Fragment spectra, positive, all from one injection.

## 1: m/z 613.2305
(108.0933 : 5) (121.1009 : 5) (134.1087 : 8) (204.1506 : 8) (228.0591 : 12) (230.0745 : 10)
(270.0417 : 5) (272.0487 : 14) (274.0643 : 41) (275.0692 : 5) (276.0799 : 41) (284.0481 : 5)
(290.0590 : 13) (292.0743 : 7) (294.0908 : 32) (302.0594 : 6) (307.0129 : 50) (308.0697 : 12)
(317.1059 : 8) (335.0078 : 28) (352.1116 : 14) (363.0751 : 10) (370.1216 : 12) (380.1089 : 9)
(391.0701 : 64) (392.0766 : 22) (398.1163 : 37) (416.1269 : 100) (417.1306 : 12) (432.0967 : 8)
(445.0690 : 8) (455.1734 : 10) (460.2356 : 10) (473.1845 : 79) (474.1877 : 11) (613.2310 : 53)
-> Unknown. Observed at 286 s.

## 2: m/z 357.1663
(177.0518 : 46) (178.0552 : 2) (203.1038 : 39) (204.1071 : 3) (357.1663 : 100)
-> Ion C19H26NaO5+, likely [M+Na]+ of C19H26O5; structure open. Confidence 0.92. Observed at 287 s.
Fragment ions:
  177.0518 C8H10NaO3+
  203.1038 C11H16NaO2+
  357.1663 C19H26NaO5+ (precursor)

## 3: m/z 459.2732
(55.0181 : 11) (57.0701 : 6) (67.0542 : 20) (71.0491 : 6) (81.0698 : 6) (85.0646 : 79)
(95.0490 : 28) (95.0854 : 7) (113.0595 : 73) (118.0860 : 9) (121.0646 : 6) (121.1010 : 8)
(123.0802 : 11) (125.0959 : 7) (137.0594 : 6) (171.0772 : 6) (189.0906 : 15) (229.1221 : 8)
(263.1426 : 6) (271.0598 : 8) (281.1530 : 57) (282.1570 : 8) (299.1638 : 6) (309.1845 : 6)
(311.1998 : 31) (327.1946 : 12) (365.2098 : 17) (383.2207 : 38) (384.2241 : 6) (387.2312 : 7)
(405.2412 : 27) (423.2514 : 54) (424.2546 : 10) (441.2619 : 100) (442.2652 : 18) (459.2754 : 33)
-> Ion formula C27H39O6+; adduct and structure open. Confidence 1.00. Observed at 287 s.
Fragment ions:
  55.0181 C3H3O+
  57.0701 C4H9+
  67.0542 C5H7+
  71.0491 C4H7O+
  81.0698 C6H9+
  85.0646 C5H9O+
  95.0490 C6H7O+
  95.0854 C7H11+
  113.0595 C6H9O2+
  121.0646 C8H9O+
  121.1010 C9H13+
  123.0802 C8H11O+
  125.0959 C8H13O+
  137.0594 C8H9O2+
  189.0906 C12H13O2+
  229.1221 C15H17O2+
  281.1530 C19H21O2+
  299.1638 C19H23O3+
  309.1845 C21H25O2+
  311.1998 C21H27O2+
  327.1946 C21H27O3+
  365.2098 C24H29O3+
  383.2207 C24H31O4+
  387.2312 C27H31O2+
  405.2412 C27H33O3+
  423.2514 C27H35O4+
  441.2619 C27H37O5+
  459.2754 C27H39O6+ (precursor)

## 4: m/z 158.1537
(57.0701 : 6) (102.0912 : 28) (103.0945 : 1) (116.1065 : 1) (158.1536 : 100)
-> Ion C9H20NO+, likely [M+H]+ of C9H19NO; structure open. Confidence 0.98. Observed at 290 s.
Fragment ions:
  57.0701 C4H9+
  102.0912 C5H12NO+
  158.1536 C9H20NO+ (precursor)

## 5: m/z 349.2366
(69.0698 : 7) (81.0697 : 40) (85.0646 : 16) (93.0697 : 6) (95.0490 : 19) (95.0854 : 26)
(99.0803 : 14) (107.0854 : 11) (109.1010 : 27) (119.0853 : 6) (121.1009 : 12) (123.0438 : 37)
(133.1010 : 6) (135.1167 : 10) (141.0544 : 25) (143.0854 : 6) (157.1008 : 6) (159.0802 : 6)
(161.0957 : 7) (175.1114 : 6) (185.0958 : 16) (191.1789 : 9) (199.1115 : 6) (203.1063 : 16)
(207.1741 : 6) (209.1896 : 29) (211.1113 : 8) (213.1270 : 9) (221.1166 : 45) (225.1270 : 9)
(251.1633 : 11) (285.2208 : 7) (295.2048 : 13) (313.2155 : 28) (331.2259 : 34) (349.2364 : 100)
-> Ion C21H33O4+, likely [M+H]+ of C21H32O4; structure open. Class: Prenol lipids. Confidence 0.81. Observed at 290 s.
Fragment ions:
  69.0698 C5H9+
  81.0697 C6H9+
  85.0646 C5H9O+
  93.0697 C7H9+
  95.0490 C6H7O+
  95.0854 C7H11+
  99.0803 C6H11O+
  107.0854 C8H11+
  109.1010 C8H13+
  119.0853 C9H11+
  121.1009 C9H13+
  123.0438 C7H7O2+
  133.1010 C10H13+
  135.1167 C10H15+
  141.0544 C7H9O3+
  143.0854 C11H11+
  157.1008 C12H13+
  159.0802 C11H11O+
  161.0957 C11H13O+
  175.1114 C12H15O+
  185.0958 C13H13O+
  191.1789 C14H23+
  203.1063 C13H15O2+
  207.1741 C14H23O+
  209.1896 C14H25O+
  221.1166 C13H17O3+
  251.1633 C15H23O3+
  285.2208 C20H29O+
  295.2048 C21H27O+
  313.2155 C21H29O2+
  331.2259 C21H31O3+
  349.2364 C21H33O4+ (precursor)

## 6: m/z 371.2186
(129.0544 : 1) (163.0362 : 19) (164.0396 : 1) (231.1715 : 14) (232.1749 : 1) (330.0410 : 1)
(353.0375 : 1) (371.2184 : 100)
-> Ion C21H32NaO4+, likely [M+Na]+ of C21H32O4; structure open. Confidence 0.91. Observed at 291 s.
Possible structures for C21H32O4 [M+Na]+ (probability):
  0.04 ACTG toxin B, CC(C)=CCC=C(C)C1CCC(C)(O)C1CC1=C(O)CCC(O)C1=O
  0.04 CC(C)=CCCC(C)C1(O)CCC2(C)OC3=C(CC21)C(=O)C(O)CC3
  0.04 Tricycloalternarene I, CC(C)=CCCC(C)(O)C1CCC2(C)OC3=C(CC12)C(=O)C(O)CC3
  0.88 none of these
Fragment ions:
  163.0362 C7H8NaO3+
  231.1715 C14H24NaO+
  371.2184 C21H32NaO4+ (precursor)

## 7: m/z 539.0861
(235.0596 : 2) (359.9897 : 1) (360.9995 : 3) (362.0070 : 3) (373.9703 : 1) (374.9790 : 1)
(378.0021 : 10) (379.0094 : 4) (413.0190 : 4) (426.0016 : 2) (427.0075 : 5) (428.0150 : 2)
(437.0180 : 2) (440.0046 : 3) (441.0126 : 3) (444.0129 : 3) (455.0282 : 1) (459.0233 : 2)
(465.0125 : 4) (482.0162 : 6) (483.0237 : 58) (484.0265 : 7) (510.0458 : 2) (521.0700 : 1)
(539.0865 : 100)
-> Unassigned. Observed at 291 s.

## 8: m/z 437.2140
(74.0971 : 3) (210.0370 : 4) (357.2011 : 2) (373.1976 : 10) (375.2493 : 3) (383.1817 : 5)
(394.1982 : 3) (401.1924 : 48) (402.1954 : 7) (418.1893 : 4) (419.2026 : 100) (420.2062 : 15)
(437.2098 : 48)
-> Ion C21H34NaO8+, likely [M+Na]+ of C21H34O8; structure open. Confidence 0.96. Observed at 291 s.
Fragment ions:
  373.1976 C20H30NaO5+
  419.2026 C21H32NaO7+
  437.2098 C21H34NaO8+ (precursor)

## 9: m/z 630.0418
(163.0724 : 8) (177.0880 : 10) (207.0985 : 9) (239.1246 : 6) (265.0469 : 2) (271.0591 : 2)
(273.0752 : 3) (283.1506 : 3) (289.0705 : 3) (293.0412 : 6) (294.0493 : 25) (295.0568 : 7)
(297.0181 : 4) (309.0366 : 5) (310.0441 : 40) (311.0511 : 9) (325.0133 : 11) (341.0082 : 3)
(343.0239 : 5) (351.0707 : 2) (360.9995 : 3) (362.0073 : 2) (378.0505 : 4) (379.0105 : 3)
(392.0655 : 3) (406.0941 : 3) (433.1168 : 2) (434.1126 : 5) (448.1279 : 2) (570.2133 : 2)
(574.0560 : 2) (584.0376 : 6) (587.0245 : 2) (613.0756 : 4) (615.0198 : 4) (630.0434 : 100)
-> No annotation. Observed at 292 s.

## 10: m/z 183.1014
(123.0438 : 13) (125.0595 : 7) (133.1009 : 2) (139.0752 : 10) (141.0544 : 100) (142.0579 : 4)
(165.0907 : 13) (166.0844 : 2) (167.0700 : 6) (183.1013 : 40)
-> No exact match. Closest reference: 2-Methyl-5-(prop-1-en-2-yl)cyclohex-3-enone, C=C(C)C1C=CC(C)C(=O)C1 ([M+H]+ 151.1117), shifted by +31.9898 (+O2). Ion C10H15O3+, neutral C10H14O3. Suggests two more oxygens. The formula is firmer than the structure. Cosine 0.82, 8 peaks. Observed at 292 s.
Fragment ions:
  123.0438 C7H7O2+
  125.0595 C7H9O2+
  139.0752 C8H11O2+
  141.0544 C7H9O3+
  165.0907 C10H13O2+
  183.1013 C10H15O3+ (precursor)

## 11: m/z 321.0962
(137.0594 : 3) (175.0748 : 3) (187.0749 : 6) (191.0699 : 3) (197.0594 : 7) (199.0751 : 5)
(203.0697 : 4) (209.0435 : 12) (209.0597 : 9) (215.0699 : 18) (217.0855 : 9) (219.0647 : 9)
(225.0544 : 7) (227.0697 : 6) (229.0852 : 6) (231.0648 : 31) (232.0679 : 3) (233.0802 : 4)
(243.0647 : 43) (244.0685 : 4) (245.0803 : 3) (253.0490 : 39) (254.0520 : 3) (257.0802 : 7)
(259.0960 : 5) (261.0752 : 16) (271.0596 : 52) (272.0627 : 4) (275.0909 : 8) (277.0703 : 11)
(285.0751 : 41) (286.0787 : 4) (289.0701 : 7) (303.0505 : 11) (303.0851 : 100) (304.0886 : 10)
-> Ion C16H17O7+, likely [M+H]+ of C16H16O7; structure open. Confidence 0.91. Observed at 292 s.
Fragment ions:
  187.0749 C12H11O2+
  197.0594 C13H9O2+
  199.0751 C13H11O2+
  203.0697 C12H11O3+
  209.0435 C10H9O5+
  209.0597 C14H9O2+
  215.0699 C13H11O3+
  217.0855 C13H13O3+
  219.0647 C12H11O4+
  225.0544 C14H9O3+
  227.0697 C14H11O3+
  229.0852 C14H13O3+
  231.0648 C13H11O4+
  233.0802 C13H13O4+
  243.0647 C14H11O4+
  253.0490 C15H9O4+
  257.0802 C15H13O4+
  259.0960 C15H15O4+
  261.0752 C14H13O5+
  271.0596 C15H11O5+
  275.0909 C15H15O5+
  277.0703 C14H13O6+
  285.0751 C16H13O5+
  289.0701 C15H13O6+
  303.0851 C16H15O6+

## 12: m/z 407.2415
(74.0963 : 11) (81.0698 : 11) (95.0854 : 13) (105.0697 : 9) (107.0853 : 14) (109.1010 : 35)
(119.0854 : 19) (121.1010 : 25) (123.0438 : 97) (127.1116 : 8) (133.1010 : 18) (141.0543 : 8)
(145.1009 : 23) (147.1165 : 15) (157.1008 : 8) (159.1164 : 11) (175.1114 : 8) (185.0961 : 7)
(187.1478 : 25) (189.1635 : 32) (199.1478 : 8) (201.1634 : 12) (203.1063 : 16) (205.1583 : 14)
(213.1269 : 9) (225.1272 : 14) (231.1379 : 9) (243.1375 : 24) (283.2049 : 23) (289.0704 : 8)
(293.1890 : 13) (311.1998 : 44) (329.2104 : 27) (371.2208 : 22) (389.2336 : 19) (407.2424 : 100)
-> Ion C23H35O6+, likely [M+H]+ of C23H34O6; structure open. Class: Prenol lipids. Confidence 0.96. Observed at 293 s.
Fragment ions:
  81.0698 C6H9+
  95.0854 C7H11+
  105.0697 C8H9+
  107.0853 C8H11+
  109.1010 C8H13+
  119.0854 C9H11+
  121.1010 C9H13+
  123.0438 C7H7O2+
  127.1116 C8H15O+
  133.1010 C10H13+
  141.0543 C7H9O3+
  145.1009 C11H13+
  147.1165 C11H15+
  157.1008 C12H13+
  159.1164 C12H15+
  175.1114 C12H15O+
  185.0961 C13H13O+
  187.1478 C14H19+
  189.1635 C14H21+
  199.1478 C15H19+
  201.1634 C15H21+
  203.1063 C13H15O2+
  205.1583 C14H21O+
  213.1269 C15H17O+
  231.1379 C15H19O2+
  243.1375 C16H19O2+
  283.2049 C20H27O+
  293.1890 C21H25O+
  311.1998 C21H27O2+
  329.2104 C21H29O3+
  371.2208 C23H31O4+
  407.2424 C23H35O6+ (precursor)

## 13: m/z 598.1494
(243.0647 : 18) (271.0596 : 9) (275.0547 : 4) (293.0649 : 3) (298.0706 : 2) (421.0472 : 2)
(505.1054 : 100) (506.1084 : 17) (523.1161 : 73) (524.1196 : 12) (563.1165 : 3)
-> Unassigned. Observed at 294 s.

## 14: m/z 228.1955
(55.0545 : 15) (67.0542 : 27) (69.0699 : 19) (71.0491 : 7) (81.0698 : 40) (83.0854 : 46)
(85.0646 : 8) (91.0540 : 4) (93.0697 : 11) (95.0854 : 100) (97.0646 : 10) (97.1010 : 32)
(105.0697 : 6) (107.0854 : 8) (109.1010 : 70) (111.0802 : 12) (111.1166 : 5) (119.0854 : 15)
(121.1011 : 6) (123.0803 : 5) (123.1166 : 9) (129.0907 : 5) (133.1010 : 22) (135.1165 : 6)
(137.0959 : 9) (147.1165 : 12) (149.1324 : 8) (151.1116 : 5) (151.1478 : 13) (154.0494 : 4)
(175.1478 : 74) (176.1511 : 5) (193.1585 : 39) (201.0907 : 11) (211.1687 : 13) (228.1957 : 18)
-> Ion formula C13H26NO2+; adduct and structure open. Confidence 1.00. Observed at 294 s.
Fragment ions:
  55.0545 C4H7+
  67.0542 C5H7+
  69.0699 C5H9+
  71.0491 C4H7O+
  81.0698 C6H9+
  83.0854 C6H11+
  85.0646 C5H9O+
  93.0697 C7H9+
  95.0854 C7H11+
  97.0646 C6H9O+
  97.1010 C7H13+
  105.0697 C8H9+
  107.0854 C8H11+
  109.1010 C8H13+
  111.0802 C7H11O+
  111.1166 C8H15+
  119.0854 C9H11+
  121.1011 C9H13+
  123.0803 C8H11O+
  123.1166 C9H15+
  129.0907 C7H13O2+
  133.1010 C10H13+
  135.1165 C10H15+
  147.1165 C11H15+
  149.1324 C11H17+
  151.1116 C10H15O+
  151.1478 C11H19+
  175.1478 C13H19+
  193.1585 C13H21O+
  211.1687 C13H23O2+
  228.1957 C13H26NO2+ (precursor)

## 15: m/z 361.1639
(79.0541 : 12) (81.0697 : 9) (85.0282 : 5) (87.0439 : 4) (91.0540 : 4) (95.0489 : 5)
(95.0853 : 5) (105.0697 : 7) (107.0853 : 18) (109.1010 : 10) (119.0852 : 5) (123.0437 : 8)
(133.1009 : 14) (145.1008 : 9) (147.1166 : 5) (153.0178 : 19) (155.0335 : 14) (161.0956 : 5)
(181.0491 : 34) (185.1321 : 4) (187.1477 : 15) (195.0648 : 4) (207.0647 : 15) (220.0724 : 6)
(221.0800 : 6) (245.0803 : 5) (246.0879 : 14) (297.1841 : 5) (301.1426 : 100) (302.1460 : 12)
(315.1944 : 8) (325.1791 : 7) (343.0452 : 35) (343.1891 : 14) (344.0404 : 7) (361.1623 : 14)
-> Ion C20H25O6+, likely [M+H]+ of C20H24O6; structure open. Confidence 0.92. Observed at 296 s.
Fragment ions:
  79.0541 C6H7+
  81.0697 C6H9+
  85.0282 C4H5O2+
  87.0439 C4H7O2+
  91.0540 C7H7+
  95.0489 C6H7O+
  95.0853 C7H11+
  105.0697 C8H9+
  107.0853 C8H11+
  109.1010 C8H13+
  119.0852 C9H11+
  123.0437 C7H7O2+
  133.1009 C10H13+
  145.1008 C11H13+
  147.1166 C11H15+
  153.0178 C7H5O4+
  155.0335 C7H7O4+
  161.0956 C11H13O+
  181.0491 C9H9O4+
  185.1321 C14H17+
  187.1477 C14H19+
  195.0648 C10H11O4+
  207.0647 C11H11O4+
  221.0800 C12H13O4+
  245.0803 C14H13O4+
  246.0879 C14H14O4+•
  301.1426 C18H21O4+
  361.1623 C20H25O6+ (precursor)

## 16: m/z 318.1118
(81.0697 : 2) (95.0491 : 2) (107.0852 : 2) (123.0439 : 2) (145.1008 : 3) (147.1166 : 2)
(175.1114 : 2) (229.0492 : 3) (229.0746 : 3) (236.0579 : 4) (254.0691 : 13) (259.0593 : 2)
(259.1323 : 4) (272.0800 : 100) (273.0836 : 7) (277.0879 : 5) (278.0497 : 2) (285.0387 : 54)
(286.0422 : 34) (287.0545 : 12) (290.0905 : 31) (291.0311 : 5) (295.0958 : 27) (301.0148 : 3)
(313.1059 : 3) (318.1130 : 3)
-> Unknown. Observed at 298 s.

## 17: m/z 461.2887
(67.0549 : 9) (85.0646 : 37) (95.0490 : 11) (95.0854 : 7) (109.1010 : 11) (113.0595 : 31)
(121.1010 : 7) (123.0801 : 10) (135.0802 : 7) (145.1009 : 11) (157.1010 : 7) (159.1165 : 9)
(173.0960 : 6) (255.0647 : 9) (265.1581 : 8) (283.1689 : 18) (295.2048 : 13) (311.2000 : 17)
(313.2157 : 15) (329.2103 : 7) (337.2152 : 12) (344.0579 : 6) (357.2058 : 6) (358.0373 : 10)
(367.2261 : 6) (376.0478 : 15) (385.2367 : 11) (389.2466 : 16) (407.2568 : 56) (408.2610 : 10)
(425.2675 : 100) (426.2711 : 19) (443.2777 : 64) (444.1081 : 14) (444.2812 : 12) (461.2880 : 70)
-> Ion formula C27H41O6+; adduct and structure open. Confidence 1.00. Observed at 298 s.
Fragment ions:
  67.0549 C5H7+
  85.0646 C5H9O+
  95.0490 C6H7O+
  95.0854 C7H11+
  109.1010 C8H13+
  113.0595 C6H9O2+
  121.1010 C9H13+
  123.0801 C8H11O+
  135.0802 C9H11O+
  145.1009 C11H13+
  157.1010 C12H13+
  159.1165 C12H15+
  173.0960 C12H13O+
  283.1689 C19H23O2+
  295.2048 C21H27O+
  311.2000 C21H27O2+
  313.2157 C21H29O2+
  329.2103 C21H29O3+
  357.2058 C22H29O4+
  367.2261 C24H31O3+
  385.2367 C24H33O4+
  389.2466 C27H33O2+
  407.2568 C27H35O3+
  425.2675 C27H37O4+
  443.2777 C27H39O5+
  461.2880 C27H41O6+ (precursor)

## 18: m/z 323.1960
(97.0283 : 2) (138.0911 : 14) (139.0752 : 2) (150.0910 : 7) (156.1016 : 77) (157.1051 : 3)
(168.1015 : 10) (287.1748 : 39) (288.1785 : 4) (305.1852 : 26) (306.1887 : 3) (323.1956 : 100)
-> Tentative composition C17H27N2O4+. Confidence 0.82. Observed at 299 s.
Fragment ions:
  138.0911 C8H12NO+
  150.0910 C9H12NO+
  156.1016 C8H14NO2+
  168.1015 C9H14NO2+
  287.1748 C17H23N2O2+
  305.1852 C17H25N2O3+
  323.1956 C17H27N2O4+ (precursor)

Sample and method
Organism or sample type: Alternaria
Instrument: Q Exactive
Study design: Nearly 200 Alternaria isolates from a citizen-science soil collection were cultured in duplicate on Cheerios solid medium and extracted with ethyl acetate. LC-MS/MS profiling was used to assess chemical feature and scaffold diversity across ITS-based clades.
Material: fungal culture extract
Time: 3 weeks
Extract: ethyl acetate
Method: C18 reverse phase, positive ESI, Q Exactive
Dataset: Chemical and Genetic Fungal Diversity
